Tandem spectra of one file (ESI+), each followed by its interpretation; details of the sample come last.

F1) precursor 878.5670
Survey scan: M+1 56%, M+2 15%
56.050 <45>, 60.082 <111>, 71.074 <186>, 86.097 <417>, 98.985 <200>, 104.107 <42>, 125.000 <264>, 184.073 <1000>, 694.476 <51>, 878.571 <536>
PC 44:12, C52H80NO8P, [M+H]+; phosphatidylcholine by its class-specific fragments. Sum composition; the individual chains are not resolved. RT = 2.8 min

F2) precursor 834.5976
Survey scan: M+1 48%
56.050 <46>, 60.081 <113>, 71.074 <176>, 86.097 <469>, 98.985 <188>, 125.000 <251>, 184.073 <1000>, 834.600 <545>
Main product ions: 184.073 C5H15NO4P+, 125.000 C2H6O4P+, 98.985 H4O4P+, 86.097 C5H12N+, 60.081 C3H10N+, 56.050 C3H6N+. phosphatidylcholine; PC 40:6; C48H84NO8P; [M+H]+. RT = 2.9 min

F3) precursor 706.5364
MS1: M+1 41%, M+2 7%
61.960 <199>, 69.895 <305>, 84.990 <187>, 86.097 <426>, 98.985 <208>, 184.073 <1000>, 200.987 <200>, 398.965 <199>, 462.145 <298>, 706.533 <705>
Peaks explained: 184.073 C5H15NO4P+, 98.985 H4O4P+, 86.097 C5H12N+. Lipid: PC 30:0 (C38H76NO8P, [M+H]+). RT = 2.9 min

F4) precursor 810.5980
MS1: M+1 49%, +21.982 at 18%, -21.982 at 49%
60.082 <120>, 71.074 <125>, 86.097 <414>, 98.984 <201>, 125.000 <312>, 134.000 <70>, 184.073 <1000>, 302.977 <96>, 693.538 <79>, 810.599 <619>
Fragments are those of a phosphatidylcholine. Mass fits PC 38:4, C46H84NO8P, as [M+H]+. RT = 3.0 min

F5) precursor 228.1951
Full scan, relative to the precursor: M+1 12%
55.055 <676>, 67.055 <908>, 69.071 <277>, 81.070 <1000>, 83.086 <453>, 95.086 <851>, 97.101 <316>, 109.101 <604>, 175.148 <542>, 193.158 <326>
Composition C13H26NO2+; not identified further. RT = 3.0 min

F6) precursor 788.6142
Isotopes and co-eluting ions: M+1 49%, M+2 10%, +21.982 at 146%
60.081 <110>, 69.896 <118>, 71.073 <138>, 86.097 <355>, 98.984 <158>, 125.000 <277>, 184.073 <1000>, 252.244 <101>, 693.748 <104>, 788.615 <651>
PC 36:1, C44H86NO8P, [M+H]+; phosphatidylcholine by its class-specific fragments. RT = 3.0 min

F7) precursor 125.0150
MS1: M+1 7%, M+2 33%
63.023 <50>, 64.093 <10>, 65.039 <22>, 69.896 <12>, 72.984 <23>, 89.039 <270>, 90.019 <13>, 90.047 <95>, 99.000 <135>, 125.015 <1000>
Peaks explained: 99.000 C5H4Cl+, 89.039 C7H5+, 72.984 C3H2Cl+, 65.039 C5H5+, 63.023 C5H3+. Composition C7H6Cl+; not identified further. RT = 3.1 min

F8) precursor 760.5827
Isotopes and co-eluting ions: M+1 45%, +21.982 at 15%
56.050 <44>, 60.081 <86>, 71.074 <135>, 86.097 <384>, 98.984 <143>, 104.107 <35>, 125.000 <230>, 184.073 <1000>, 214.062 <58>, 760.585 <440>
Level 3: PC 34:1 | C42H82NO8P | [M+H]+. RT = 3.1 min

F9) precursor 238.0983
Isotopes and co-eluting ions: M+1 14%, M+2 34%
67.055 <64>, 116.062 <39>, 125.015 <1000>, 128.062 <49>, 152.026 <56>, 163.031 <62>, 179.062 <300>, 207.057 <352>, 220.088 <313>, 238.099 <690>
Peaks explained: 220.088 C13H15ClN+, 207.057 C12H12ClO+, 125.015 C7H6Cl+. Ketamine, C13H16ClNO, [M+H]+, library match (level 2). SMILES CNC1(c2ccccc2Cl)CCCCC1=O. Belongs to Benzenoids > Benzene and substituted derivatives. RT = 3.1 min

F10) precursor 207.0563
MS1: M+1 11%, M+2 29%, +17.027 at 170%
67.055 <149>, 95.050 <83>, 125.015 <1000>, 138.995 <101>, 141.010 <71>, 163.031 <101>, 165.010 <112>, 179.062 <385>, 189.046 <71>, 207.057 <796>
Composition C12H12ClO+; not identified further. May be an in-source fragment. Possibly an in-source product of F9. RT = 3.1 min

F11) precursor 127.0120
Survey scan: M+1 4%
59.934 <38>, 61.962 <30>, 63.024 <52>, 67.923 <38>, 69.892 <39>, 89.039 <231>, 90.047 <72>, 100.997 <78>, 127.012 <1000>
Unknown. RT = 3.1 min

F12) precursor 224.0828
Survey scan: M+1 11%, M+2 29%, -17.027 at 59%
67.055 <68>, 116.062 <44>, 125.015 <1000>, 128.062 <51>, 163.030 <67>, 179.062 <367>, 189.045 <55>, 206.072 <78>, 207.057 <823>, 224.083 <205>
Composition C12H15ClNO+; not identified further. Class: Benzene and substituted derivatives. RT = 3.1 min

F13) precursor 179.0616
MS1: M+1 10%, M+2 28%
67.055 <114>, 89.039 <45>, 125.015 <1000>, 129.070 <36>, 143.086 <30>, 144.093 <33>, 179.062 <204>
Composition C11H12Cl+; not identified further. Co-elutes with F9, which gives this ion as a fragment: possibly formed in the source. RT = 3.1 min

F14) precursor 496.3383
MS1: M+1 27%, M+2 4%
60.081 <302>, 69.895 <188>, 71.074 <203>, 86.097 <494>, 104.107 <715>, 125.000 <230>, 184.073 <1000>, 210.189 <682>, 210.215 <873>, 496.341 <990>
Lipid: LPC 16:0 (C24H50NO7P, [M+H]+). RT = 3.3 min

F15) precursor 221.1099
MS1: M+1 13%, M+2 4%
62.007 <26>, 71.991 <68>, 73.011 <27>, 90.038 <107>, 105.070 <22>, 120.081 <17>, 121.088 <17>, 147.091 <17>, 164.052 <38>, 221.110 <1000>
C12H16N2S, seen as [M+H]+; assigned to Xylazine, Cc1cccc(C)c1NC1=NCCCS1. Class: Benzene and substituted derivatives. RT = 3.4 min.
Candidates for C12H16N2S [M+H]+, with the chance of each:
Xylazine, Cc1cccc(C)c1NC1=NCCCS1 0.99
not listed 0.01

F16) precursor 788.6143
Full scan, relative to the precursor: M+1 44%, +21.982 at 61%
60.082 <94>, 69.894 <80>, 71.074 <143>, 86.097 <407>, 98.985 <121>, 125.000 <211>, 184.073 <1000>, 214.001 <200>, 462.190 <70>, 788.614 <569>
Lipid: PC 36:1 (C44H86NO8P, [M+H]+). RT = 3.4 min

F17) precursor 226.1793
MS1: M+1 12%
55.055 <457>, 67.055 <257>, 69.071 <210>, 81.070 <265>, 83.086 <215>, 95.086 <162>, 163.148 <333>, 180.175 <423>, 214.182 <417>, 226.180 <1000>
Composition C13H24NO2+; not identified further. RT = 3.4 min

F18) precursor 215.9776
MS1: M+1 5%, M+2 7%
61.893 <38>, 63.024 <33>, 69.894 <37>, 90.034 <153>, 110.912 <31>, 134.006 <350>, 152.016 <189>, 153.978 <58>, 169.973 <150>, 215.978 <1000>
Main product ions: 169.973 C6H4NOS2+, 152.016 C7H6NOS+, 134.006 C7H4NS+, 90.034 C6H4N+. Likely formula C7H5NO3S2 ([M+H]+, ion C7H6NO3S2+). Class: Benzothiazoles. RT = 3.4 min.
Candidates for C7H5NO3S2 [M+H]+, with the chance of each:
2-Benzothiazolesulfonic acid, O=S(=O)(O)c1nc2ccccc2s1 0.50
not listed 0.50

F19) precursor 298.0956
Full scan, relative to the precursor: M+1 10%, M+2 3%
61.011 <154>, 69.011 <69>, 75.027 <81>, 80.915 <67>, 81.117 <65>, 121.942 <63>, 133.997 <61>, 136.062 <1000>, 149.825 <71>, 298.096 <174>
Assigned ions: 136.062 C5H6N5+, 75.027 C3H7S+, 61.011 C2H5S+. C11H15N5O3S, seen as [M+H]+; assigned to 5'-methylthioadenosine, CSCC1OC(n2cnc3c(N)ncnc32)C(O)C1O. Class: 5'-deoxyribonucleosides. RT = 3.8 min.
Candidates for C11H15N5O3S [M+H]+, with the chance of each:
5'-methylthioadenosine, CSCC1OC(n2cnc3c(N)ncnc32)C(O)C1O 0.92
not listed 0.08

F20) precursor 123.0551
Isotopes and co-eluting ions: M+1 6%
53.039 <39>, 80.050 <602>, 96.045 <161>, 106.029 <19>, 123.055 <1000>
Assigned ions: 106.029 C6H4NO+, 96.045 C5H6NO+, 80.050 C5H6N+, 53.039 C4H5+. Neutral formula C6H6N2O ([M+H]+); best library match Nicotinamide, SMILES c1ncccc1C(N)=O. Belongs to Organoheterocyclic compounds / Pyridines and derivatives. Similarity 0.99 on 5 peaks. RT = 4.4 min

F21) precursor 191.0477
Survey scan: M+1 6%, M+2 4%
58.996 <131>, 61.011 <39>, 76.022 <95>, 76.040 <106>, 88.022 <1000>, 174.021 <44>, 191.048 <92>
Likely formula C6H10N2O3S ([M+H]+, ion C6H11N2O3S+). RT = 5.7 min.
Candidates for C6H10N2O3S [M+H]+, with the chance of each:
2-[[(4R)-1,3-thiazolidine-4-carbonyl]amino]acetic acid, O=C(O)CNC(=O)C1CSCN1 (in silico) 0.19
not listed 0.81

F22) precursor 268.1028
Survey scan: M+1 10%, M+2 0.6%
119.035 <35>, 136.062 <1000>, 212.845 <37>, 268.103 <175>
Adenosine, C10H13N5O4, [M+H]+, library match (level 2). SMILES C1(O)C(CO)OC(n2cnc3c(N)ncnc32)C1O. Belongs to Purine nucleosides. RT = 5.8 min

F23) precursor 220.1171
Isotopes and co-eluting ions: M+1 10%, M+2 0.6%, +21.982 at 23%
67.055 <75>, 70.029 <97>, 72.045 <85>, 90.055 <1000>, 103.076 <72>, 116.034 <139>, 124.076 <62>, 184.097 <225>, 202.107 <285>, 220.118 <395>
Putatively pantothenic acid (C9H17NO5, [M+H]+): CC(C)(CO)C(O)C(=O)NCCC(=O)O. Belongs to Organic oxygen compounds / Organooxygen compounds. RT = 6.3 min

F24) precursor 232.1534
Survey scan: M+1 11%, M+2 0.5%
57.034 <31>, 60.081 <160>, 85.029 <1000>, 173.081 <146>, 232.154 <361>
Lipid CAR 4:0 (C11H22NO4, [M]+), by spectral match. (acylcarnitine). RT = 6.9 min

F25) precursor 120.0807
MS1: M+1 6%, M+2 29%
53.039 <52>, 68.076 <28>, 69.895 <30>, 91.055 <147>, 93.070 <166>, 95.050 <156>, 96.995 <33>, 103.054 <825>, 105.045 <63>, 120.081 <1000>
Composition C8H10N+; not identified further. May be an in-source fragment. RT = 7.2 min

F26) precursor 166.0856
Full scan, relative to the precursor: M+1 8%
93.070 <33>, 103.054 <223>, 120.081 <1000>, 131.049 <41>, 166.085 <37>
[M+H]+, C9H11NO2, c1ccc(CC(N)C(=O)O)cc1, Phenylalanine [level 2]. RT = 7.2 min

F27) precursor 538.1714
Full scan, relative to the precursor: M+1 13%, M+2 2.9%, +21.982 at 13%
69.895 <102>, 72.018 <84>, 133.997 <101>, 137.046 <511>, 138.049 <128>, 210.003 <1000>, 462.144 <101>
Unknown. RT = 7.8 min

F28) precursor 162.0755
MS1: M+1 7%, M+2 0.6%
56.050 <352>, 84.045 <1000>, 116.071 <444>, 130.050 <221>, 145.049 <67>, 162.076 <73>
[M+H]+ of Glutamic acid gamma methyl ester (C6H11NO4); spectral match. COC(=O)CCC(N)C(=O)O. RT = 8.3 min

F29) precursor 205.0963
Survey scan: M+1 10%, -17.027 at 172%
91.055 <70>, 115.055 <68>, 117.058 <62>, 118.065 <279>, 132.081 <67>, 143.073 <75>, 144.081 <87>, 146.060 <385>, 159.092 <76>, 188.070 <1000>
Assigned ions: 188.070 C11H10NO2+, 146.060 C9H8NO+, 144.081 C10H10N+, 118.065 C8H8N+. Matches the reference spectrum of Tryptophan. Formula C11H12N2O2, ion [M+H]+, structure NC(Cc1c[nH]c2ccccc12)C(=O)O. Belongs to Organoheterocyclic compounds > Indoles and derivatives. RT = 8.3 min

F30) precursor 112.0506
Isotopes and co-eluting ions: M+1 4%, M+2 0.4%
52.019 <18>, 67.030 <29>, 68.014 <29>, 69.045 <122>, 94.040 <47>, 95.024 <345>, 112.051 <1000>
Main product ions: 95.024 C4H3N2O+, 69.045 C3H5N2+. Level 2: Cytosine | C4H5N3O | [M+H]+ | N=c1ccnc(O)[nH]1. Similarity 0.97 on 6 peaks. RT = 8.7 min

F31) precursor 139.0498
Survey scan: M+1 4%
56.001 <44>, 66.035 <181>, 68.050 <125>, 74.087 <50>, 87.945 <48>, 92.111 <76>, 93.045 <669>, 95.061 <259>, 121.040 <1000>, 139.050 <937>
Assigned ions: 121.040 C6H5N2O+, 95.061 C5H7N2+, 93.045 C5H5N2+, 66.035 C4H4N+. C6H6N2O2, seen as [M+H]+. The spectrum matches Urocanic acid, O=C(O)C=Cc1cnc[nH]1 (MSI level 2). Compound class: Organoheterocyclic compounds > Azoles. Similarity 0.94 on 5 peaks. RT = 8.7 min

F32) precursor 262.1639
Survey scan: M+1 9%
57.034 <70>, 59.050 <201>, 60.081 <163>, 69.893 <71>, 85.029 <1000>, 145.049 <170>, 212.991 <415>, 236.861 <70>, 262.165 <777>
[M+H]+ of CAR 5:0;O, C12H23NO5 (rule-based lipid annotation). RT = 8.9 min

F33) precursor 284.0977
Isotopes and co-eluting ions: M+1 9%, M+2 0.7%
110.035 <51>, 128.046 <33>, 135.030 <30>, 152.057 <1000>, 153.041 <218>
Likely formula C10H13N5O5 ([M+H]+, ion C10H14N5O5+). Class: Purine nucleosides. RT = 9.0 min.
Candidates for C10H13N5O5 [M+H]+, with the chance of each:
Guanosine, Nc1nc2c(ncn2C2OC(CO)C(O)C2O)c(=O)[nH]1 0.43
not listed 0.57

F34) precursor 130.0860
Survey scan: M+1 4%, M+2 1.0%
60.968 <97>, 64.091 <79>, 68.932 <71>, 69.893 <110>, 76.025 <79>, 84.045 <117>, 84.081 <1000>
Likely formula C6H11NO2 ([M+H]+, ion C6H12NO2+). Class: Carboxylic acids and derivatives. RT = 9.1 min.
Candidates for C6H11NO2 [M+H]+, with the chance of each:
cycloleucine, NC1(C(=O)O)CCCC1 0.46
not listed 0.54

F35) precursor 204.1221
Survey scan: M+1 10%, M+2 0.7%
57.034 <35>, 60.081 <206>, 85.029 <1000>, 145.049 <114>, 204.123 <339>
Putatively Acetylcarnitine (C9H17NO4, [M+H]+): [O-]C(=O)CC(C[N+](C)(C)C)OC(C)=O. (Fatty Acyls). RT = 9.5 min

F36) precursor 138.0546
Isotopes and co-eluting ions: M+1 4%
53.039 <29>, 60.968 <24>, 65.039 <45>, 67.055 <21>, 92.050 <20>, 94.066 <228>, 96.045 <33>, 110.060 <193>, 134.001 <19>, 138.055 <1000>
Composition C7H8NO2+; not identified further. Class: Pyridines and derivatives. RT = 9.6 min

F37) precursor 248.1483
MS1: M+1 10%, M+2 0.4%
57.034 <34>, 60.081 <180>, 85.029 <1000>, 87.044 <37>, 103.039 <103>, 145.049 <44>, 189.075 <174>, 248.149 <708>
C11H21NO5, seen as [M+H]+: CAR 4:0;O. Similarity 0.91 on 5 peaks. RT = 9.7 min

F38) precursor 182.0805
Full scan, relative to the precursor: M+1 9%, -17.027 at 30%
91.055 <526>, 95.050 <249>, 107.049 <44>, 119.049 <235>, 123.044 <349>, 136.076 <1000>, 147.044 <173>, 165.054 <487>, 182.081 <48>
Level 2: Tyrosine | C9H11NO3 | [M+H]+ | NC(Cc1ccc(O)cc1)C(=O)O. Compound class: Organic acids and derivatives / Carboxylic acids and derivatives. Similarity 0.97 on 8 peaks. RT = 9.9 min

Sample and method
Species: Mus musculus
Instrument: Thermo Q Exactive Orbitrap
This injection: time: postnatal day 17; dose: 0.6 ug/g body weight; treatment: L-serine; health: oxygen-induced retinopathy; strain: C57BL/6J; material: retina
Project: Exogenous L-serine supply protects against retinopathy of prematurity in a murine model
